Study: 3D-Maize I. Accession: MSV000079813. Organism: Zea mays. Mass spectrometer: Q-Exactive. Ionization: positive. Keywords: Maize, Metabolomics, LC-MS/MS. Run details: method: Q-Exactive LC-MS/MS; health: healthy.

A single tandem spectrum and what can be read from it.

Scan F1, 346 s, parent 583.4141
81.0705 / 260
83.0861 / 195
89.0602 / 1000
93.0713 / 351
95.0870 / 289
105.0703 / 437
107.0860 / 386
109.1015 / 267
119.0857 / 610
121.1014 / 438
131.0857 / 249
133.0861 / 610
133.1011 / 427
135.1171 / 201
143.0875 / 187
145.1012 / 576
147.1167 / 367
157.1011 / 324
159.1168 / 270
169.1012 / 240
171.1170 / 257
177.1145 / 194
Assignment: The ion is C40H55O3+. This ion alone may not settle the call.
Assigned peaks: 81.0705: C6H9+; 83.0861: C6H11+; 105.0703: C8H9+; 107.0860: C8H11+; 109.1015: C8H13+; 119.0857: C9H11+; 121.1014: C9H13+; 131.0857: C10H11+; 133.1011: C10H13+; 135.1171: C10H15+; 145.1012: C11H13+; 147.1167: C11H15+; 157.1011: C12H13+; 159.1168: C12H15+; 169.1012: C13H13+; 171.1170: C13H15+
